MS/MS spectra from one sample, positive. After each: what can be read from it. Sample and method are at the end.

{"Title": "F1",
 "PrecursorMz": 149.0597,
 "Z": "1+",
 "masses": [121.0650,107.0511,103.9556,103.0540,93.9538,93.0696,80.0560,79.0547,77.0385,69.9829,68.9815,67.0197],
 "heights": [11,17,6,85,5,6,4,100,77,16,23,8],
 "ann": ["C8H9O+ loss of CO","","","C8H7+ loss of CH2O2","","C7H9+ loss of C2O2","","C6H7+ loss of C3H2O2","C6H5+ loss of C3H4O2","","",""]}
ID: C9H9O2+; most likely C9H8O2 as [M+H]+. No structure assigned. RT 3.6 min.

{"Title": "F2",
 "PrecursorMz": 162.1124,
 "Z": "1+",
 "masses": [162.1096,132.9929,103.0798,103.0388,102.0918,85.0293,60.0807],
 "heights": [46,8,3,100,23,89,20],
 "ann": ["","","","C4H7O3+ loss of C3H9N","C5H12NO+ loss of C2H4O2","C4H5O2+ loss of C3H11NO","C3H10N+ loss of C4H6O3"]}
ID: The ion is C7H16NO3+. Likely class: Organonitrogen compounds. RT 1.2 min.

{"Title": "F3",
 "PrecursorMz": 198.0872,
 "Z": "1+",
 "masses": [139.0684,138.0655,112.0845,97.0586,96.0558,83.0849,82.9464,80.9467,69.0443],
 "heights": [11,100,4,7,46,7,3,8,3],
 "ann": ["","C6H8N3O+ loss of C2H4O2","","","C4H6N3+ loss of C4H6O3","C6H11+ loss of C2HN3O3","","",""]}
ID: C8H12N3O3+; most likely C8H11N3O3 as [M+H]+. No structure assigned. RT 1.9 min.
Ranked candidates for C8H11N3O3 [M+H]+: 3-(2-acetamido-1H-imidazol-5-yl)propanoic acid, CC(=O)Nc1ncc(CCC(=O)O)[nH]1 (0.19); CC(=O)Nc1nc[nH]c1CCC(=O)O (in silico) (0.03); not listed (0.78)

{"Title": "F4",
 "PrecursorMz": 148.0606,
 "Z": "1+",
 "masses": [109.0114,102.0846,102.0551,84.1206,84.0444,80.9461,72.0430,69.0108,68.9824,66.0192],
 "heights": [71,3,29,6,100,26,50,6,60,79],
 "ann": ["","","C4H8NO2+ loss of CH2O2","","C4H6NO+ loss of CH2O2 + H2O","","","","",""]}
ID: The ion is C5H10NO4+. RT 2.1 min.

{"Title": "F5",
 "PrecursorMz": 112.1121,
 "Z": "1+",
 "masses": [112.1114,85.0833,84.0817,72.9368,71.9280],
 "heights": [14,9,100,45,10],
 "ann": ["C7H14N+ precursor","","C5H10N+ loss of C2H4","",""]}
ID: The ion is C7H14N+. This ion alone may not settle the call. RT 0.8 min.

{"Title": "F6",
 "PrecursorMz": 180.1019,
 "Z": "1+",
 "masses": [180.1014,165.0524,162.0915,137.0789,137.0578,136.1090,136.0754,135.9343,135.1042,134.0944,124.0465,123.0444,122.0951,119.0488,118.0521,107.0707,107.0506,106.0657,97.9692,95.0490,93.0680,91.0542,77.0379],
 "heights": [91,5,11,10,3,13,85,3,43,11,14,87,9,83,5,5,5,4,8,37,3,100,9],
 "ann": ["C10H14NO2+ precursor","","C10H12NO+ loss of H2O","","","","C8H10NO+ loss of C2H4O","","C9H13N+•","","","C7H7O2+ loss of C3H7N","","C8H7O+ loss of C2H7NO","","","","","","C6H7O+ loss of C4H7NO","","C7H7+ loss of C3H7NO2","C6H5+ loss of C4H9NO2"]}
ID: C10H14NO2+; most likely C10H13NO2 as [M+H]+. No structure assigned. RT 1.9 min.

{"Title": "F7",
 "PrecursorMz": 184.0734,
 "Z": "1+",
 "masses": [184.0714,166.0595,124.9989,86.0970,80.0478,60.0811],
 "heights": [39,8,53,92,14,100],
 "ann": ["C5H15NO4P+ precursor","","C2H6O4P+ loss of C3H9N","C5H12N+ loss of H3PO4","","C3H10N+ protonated trimethylamine"]}
ID: Phosphocholine, C[N+](C)(C)CCOP(=O)([O-])O; C5H15NO4P, [M]+. No standard was run. RT 1.2 min.
Ranked candidates for C5H14NO4P [M]+: Phosphocholine, C[N+](C)(C)CCOP(=O)([O-])O (0.93); not listed (0.07)

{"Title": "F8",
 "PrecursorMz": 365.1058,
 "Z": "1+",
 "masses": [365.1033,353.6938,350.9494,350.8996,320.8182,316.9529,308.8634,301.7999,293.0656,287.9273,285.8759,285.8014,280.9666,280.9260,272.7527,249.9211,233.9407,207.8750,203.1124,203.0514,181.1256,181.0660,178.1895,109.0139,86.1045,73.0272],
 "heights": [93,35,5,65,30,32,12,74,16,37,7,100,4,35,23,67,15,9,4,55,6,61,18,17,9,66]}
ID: Not annotated. RT 5.1 min.

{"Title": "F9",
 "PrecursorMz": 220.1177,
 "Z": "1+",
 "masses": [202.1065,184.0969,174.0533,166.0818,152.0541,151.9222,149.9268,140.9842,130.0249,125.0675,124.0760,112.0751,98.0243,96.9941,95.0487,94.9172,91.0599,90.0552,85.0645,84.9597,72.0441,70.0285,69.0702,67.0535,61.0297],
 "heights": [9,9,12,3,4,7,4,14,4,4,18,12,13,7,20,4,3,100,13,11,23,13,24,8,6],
 "ann": ["C9H16NO4+ loss of H2O","C9H14NO3+ loss of 2 H2O","","","","","","","","","C7H10NO+ loss of C2H8O4","C6H10NO+ loss of C3H8O4","C4H4NO2+ loss of C5H14O3","","C6H7O+ loss of C3H11NO4","","","C3H8NO2+ loss of C6H10O3","C5H9O+ loss of C4H9NO4","","C3H6NO+ loss of C6H12O4","C3H4NO+ loss of C6H14O4","C5H9+ loss of C4H9NO5","C5H7+ loss of C4H11NO5",""]}
ID: [M+H]+ of C9H17NO5. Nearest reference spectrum pantothenic acid, CC(C)(CO)C(O)C(=O)NCCC(=O)O; the fit is partial, so an isomer is as likely. RT 4.9 min.

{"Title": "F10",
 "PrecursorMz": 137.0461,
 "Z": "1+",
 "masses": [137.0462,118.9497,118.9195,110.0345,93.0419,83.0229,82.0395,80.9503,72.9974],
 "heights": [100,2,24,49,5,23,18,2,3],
 "ann": ["C5H5N4O+ precursor","","","C4H4N3O+ loss of HCN","","","C3H4N3+ loss of C2HNO","",""]}
ID: C5H5N4O+; most likely C5H4N4O as [M+H]+. No structure assigned. RT 2.2 min.
Ranked candidates for C5H4N4O [M+H]+: Allopurinol, Oc1ncnc2n[nH]cc12 (0.30); not listed (0.70)

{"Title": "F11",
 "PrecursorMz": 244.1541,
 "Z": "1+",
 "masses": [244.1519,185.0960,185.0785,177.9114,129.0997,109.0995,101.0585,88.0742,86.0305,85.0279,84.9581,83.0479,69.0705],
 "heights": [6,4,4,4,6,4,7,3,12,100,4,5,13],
 "ann": ["C12H22NO4+ precursor","","","","","","","","","C4H5O2+ loss of C8H17NO2","","","C5H9+ loss of C7H13NO4"]}
ID: The ion is C12H22NO4+. RT 8.3 min.

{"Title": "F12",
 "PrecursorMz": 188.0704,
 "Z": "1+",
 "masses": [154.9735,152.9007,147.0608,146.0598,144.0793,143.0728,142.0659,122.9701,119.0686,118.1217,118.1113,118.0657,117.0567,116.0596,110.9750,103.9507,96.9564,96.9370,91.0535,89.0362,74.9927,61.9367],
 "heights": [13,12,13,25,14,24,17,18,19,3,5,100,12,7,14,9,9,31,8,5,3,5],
 "ann": ["","","","C9H8NO+ loss of C2H2O","","C10H9N+•","C10H8N+ loss of CH2O2","","","","","C8H8N+ loss of C3H2O2","C8H7N+•","","","","","","C7H7+ loss of C4H3NO2","","",""]}
ID: The ion is C11H10NO2+. RT 7.2 min.

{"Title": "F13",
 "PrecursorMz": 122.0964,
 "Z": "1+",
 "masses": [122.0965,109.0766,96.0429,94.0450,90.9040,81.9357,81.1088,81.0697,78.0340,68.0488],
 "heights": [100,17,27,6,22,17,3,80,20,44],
 "ann": ["C8H12N+ precursor","","","","","","","C6H9+ loss of C2H3N","C5H4N+ loss of C3H8","C4H6N+ loss of C4H6"]}
ID: The ion is C8H12N+. RT 2.5 min.

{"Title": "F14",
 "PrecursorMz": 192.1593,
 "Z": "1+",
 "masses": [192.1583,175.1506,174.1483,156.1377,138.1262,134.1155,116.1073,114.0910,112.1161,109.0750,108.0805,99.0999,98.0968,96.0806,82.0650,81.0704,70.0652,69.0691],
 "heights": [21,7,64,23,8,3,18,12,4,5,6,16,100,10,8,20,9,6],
 "ann": ["C9H22NO3+ precursor","","C9H20NO2+ loss of H2O","C9H18NO+ loss of 2 H2O","","","C6H14NO+ loss of C3H8O2","C6H12NO+ loss of C3H10O2","","","C7H10N+ loss of C2H12O3","","C6H12N+ loss of C3H10O3","C6H10N+ loss of C3H12O3","C5H8N+ loss of C4H14O3","C6H9+ loss of C3H13NO3","C4H8N+ loss of C5H14O3","C5H9+ loss of C4H13NO3"]}
ID: Tentative: Triisopropanolamine (C9H21NO3, [M+H]+), CC(O)CN(CC(C)O)CC(C)O, or a close isomer. RT 1.3 min.

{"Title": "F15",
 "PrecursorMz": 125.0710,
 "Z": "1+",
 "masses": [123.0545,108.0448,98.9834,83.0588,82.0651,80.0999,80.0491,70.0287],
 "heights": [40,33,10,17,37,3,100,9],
 "ann": ["","C6H6NO+ loss of NH3","","","C5H8N+ loss of HNCO","","C5H6N+ loss of CH3NO","C3H4NO+ loss of C3H5N"]}
ID: The ion is C6H9N2O+. RT 1.9 min.

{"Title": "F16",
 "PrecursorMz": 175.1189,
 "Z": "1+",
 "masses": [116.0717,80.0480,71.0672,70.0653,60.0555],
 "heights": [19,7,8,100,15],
 "ann": ["","","","C4H8N+ loss of C2H7N3O2",""]}
ID: C6H15N4O2+; most likely C6H14N4O2 as [M+H]+. No structure assigned. RT 1.8 min.
Ranked candidates for C6H14N4O2 [M+H]+: Arginine, NC(N)=NCCCC(N)C(=O)O (0.38); not listed (0.62)

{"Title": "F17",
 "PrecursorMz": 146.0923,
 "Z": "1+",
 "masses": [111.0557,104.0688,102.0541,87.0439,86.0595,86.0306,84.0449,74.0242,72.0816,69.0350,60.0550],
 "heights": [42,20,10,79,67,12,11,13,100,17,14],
 "ann": ["C5H7N2O+ loss of H2O + NH3","","C4H8NO2+ loss of CH4N2","C4H7O2+ loss of CH5N3","C4H8NO+ loss of CH4N2O","","C4H6NO+ loss of CH6N2O","C2H4NO2+ loss of C3H8N2","C4H10N+ loss of CH2N2O2","",""]}
ID: C5H12N3O2+; most likely C5H11N3O2 as [M+H]+. No structure assigned. Likely class: Carboxylic acids and derivatives. RT 1.4 min.
Ranked candidates for C5H11N3O2 [M+H]+: 4-guanidinobutanoic acid, NC(N)=NCCCC(=O)O (0.42); 4-(hydrazinylmethylideneamino)butanoic acid, NN=CNCCCC(=O)O (0.09); not listed (0.49)

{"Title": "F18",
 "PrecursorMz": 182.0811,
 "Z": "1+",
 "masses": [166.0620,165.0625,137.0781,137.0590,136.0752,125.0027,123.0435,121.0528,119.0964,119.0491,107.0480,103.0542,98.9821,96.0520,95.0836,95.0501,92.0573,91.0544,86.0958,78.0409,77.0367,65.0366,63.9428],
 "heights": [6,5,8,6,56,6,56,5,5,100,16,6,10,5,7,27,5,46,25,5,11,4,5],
 "ann": ["","","","","C8H10NO+ loss of CH2O2","","C7H7O2+ loss of C2H5NO","","","C8H7O+ loss of CH5NO2","","","","","","C6H7O+ loss of C3H5NO2","","C7H7+ loss of C2H5NO3","","","","",""]}
ID: C9H11NO3, [M+H]+: Tyrosine or an isomer (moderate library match). NC(Cc1ccc(O)cc1)C(=O)O. RT 1.8 min.

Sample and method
Species: Homo sapiens
MS platform: 6540 Q-TOF LC/MS
This injection: time: 16 h; material: MAIT cells (CD161+ TCR Va7.2+), intracellular extract; treatment: IL-12/IL-18 plus anti-CD3/CD28
Dataset: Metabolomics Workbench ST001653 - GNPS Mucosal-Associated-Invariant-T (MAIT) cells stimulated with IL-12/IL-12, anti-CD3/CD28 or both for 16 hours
